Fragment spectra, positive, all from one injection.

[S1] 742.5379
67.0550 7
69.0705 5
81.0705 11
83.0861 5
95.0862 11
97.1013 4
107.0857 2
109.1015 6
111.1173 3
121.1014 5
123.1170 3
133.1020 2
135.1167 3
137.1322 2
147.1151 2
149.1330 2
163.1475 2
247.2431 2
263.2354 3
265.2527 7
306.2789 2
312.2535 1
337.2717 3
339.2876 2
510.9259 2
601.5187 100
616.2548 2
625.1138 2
PE 36:3, C41H76NO8P, [M+H]+; phosphatidylethanolamine by its class-specific fragments. Retention time: 391 s.

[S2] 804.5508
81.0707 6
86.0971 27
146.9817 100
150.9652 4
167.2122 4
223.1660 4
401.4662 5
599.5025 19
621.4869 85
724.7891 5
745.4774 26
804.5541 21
C44H80NNaO8P+; most likely C44H80NO8P as [M+Na]+. No structure assigned. Retention time: 392 s.

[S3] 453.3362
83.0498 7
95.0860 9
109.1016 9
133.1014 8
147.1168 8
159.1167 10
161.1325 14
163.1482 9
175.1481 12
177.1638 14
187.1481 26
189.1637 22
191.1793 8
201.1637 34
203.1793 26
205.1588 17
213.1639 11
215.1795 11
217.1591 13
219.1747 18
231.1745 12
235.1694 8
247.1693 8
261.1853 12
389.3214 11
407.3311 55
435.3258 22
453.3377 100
Composition C30H45O3+; not identified further. Retention time: 394 s.

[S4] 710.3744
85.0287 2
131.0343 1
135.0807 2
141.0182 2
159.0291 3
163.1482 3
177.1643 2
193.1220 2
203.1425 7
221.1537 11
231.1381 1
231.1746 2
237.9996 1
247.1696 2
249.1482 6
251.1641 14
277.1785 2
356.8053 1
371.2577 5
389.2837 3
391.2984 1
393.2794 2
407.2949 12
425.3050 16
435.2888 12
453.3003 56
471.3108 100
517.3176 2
C36H56NO13+; most likely C36H52O13 as [M+NH4]+. No structure assigned. Retention time: 395 s.

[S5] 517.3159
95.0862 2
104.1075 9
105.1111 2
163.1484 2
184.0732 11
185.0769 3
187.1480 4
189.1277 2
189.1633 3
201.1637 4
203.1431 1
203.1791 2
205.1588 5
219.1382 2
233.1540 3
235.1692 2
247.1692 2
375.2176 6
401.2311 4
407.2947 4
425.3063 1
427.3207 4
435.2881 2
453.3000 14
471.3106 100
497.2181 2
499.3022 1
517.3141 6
C30H45O7+; most likely C30H44O7 as [M+H]+. No structure assigned. Retention time: 395 s.

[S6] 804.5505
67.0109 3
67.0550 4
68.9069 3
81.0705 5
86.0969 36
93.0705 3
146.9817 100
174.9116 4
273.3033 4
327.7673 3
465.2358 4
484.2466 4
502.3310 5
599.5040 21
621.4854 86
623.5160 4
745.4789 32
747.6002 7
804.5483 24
C44H80NNaO8P+; most likely C44H80NO8P as [M+Na]+. No structure assigned. Likely class: Glycerophospholipids. Retention time: 398 s.

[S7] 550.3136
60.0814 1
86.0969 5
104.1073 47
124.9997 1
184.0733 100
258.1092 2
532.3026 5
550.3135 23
Composition C26H49NO9P+; not identified further. Retention time: 399 s.

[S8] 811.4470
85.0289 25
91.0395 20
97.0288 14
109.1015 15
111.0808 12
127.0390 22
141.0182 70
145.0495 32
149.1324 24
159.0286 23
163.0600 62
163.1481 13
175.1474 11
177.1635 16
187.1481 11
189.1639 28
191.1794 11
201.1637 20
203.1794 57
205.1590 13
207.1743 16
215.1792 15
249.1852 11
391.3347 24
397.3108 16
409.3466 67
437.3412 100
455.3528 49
Level 3: related to the [M+H]+ ion of (3beta,5xi,9xi)-3-{[2-O-(beta-D-Glucopyranosyl)-beta-D-glucopyranosyl]oxy}-23-hydroxyolean-12-en-28-oic acid, CC1(C)CCC2(C(=O)O)CCC3(C)C(=CCC4C5(C)CCC(OC6OC(CO)C(O)C(O)C6OC6OC(CO)C(O)C(O)C6O)C(C)(CO)C5CCC43C)C2C1, with +O -H2 (+13.9793 Da). That gives C42H66O15 ([M+H]+). Reads as CH2 oxidized to a carbonyl. Treat the relationship as a lead only. Retention time: 399 s.

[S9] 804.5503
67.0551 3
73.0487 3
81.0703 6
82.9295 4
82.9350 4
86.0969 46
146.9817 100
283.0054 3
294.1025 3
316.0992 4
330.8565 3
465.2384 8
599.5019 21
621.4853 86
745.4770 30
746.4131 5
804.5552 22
C44H80NNaO8P+; most likely C44H80NO8P as [M+Na]+. No structure assigned. Retention time: 399 s.

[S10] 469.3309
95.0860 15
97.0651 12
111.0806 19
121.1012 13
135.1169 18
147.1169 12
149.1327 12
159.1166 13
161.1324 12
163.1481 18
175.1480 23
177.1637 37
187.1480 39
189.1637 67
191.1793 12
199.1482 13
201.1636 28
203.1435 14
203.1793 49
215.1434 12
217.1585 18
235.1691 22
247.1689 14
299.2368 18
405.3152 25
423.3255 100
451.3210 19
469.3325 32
C30H45O4+; most likely C30H44O4 as [M+H]+. No structure assigned. Retention time: 399 s.

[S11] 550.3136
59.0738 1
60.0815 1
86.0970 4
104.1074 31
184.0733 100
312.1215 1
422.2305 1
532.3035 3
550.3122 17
Composition C26H49NO9P+; not identified further. Likely class: Glycerophospholipids. Retention time: 400 s.

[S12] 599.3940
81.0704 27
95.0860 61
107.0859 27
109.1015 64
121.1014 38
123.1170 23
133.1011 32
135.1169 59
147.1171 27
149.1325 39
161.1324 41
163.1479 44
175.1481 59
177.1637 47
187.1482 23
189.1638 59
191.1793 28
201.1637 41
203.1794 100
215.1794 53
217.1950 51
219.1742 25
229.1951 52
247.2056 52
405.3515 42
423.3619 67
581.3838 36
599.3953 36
Composition C36H55O7+; not identified further. Retention time: 400 s.

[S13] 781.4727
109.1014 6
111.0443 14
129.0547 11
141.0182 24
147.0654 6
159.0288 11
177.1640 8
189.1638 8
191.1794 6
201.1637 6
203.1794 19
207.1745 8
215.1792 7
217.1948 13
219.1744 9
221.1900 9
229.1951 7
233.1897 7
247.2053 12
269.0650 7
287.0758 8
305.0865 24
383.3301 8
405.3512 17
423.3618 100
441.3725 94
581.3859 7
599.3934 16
C42H69O13+; most likely C42H68O13 as [M+H]+. No structure assigned. Retention time: 400 s.

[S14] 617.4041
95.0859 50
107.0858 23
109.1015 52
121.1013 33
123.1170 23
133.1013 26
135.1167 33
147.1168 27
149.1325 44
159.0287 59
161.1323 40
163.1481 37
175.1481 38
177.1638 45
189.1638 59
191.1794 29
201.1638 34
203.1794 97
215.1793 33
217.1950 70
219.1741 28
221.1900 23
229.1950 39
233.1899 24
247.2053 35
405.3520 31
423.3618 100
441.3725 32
Level 3: related to the [M+H]+ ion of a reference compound, CC(=O)OCC1(C)C(OC(C)=O)CCC2(C)CC3CCC4=C(CC(=O)C5C4(C)CCC(OC(C)=O)C5(C)C)CC3(C)CC21, with +H2O (+18.0106 Da). That gives C36H57O8+. Probably water added: a hydrated form, or a less dehydrated ion of the same compound; the site is not known. Treat the relationship as a lead only. Retention time: 401 s.

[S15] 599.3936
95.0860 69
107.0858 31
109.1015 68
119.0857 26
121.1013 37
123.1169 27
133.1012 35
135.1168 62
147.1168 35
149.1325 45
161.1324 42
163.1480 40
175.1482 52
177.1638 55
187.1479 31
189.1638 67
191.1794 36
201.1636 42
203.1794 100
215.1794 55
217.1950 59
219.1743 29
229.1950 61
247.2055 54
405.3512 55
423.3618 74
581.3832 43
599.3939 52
Composition C36H55O7+; not identified further. Retention time: 401 s.

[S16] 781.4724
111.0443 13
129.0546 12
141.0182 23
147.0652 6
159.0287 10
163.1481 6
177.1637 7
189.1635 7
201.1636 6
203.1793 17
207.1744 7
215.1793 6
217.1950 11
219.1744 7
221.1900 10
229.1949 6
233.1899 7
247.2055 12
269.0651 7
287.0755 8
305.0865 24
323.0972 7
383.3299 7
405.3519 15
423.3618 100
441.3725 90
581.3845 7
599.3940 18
C42H69O13+; most likely C42H68O13 as [M+H]+. No structure assigned. Retention time: 401 s.

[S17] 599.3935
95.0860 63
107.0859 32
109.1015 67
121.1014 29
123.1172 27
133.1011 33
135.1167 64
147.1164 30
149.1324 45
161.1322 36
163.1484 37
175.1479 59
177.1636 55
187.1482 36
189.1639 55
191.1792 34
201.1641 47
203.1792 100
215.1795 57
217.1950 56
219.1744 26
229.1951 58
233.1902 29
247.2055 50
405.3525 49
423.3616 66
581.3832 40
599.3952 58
Composition C36H55O7+; not identified further. Retention time: 402 s.

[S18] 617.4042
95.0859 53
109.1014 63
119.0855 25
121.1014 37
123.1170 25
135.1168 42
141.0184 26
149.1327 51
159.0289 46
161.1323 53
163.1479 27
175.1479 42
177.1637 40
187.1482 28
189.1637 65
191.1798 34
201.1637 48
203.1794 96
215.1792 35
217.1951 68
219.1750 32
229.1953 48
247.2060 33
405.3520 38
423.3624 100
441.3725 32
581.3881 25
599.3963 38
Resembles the [M+H]+ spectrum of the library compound (CC(=O)OCC1(C)C(OC(C)=O)CCC2(C)CC3CCC4C(=CC(=O)C5C(C)(C)C(OC(C)=O)CCC45C)CC3(C)CC21, m/z 599.3942); the precursor differs by +H2O. Ion formula C36H57O8+. Likely change: water added: a hydrated form, or a less dehydrated ion of the same compound. The formula is firmer than the structure. Retention time: 403 s.

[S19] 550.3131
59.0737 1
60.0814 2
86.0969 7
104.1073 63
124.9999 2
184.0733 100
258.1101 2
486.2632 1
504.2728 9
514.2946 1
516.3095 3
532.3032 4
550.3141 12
Composition C26H49NO9P+; not identified further. Retention time: 403 s.

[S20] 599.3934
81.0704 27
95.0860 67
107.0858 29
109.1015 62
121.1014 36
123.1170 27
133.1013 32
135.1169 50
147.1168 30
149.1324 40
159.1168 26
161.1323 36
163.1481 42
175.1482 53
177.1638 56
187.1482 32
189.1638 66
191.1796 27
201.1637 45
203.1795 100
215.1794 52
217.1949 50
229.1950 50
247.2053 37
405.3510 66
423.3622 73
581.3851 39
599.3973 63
Composition C36H55O7+; not identified further. Retention time: 404 s.

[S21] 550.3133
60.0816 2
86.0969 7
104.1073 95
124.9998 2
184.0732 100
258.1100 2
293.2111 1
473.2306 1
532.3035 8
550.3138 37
Composition C26H49NO9P+; not identified further. Retention time: 404 s.

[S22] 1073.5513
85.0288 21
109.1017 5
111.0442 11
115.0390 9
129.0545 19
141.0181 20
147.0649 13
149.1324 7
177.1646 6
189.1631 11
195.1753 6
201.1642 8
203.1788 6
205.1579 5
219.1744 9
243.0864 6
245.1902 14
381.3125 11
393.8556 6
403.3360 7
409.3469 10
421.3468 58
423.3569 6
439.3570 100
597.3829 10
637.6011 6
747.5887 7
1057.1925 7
C53H85O22+; most likely C53H84O22 as [M+H]+. No structure assigned. Retention time: 405 s.

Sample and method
Organism: Medicago lupulina
Mass spectrometer: Orbitrap Fusion
Setting: botanical garden, adult live plants
Title: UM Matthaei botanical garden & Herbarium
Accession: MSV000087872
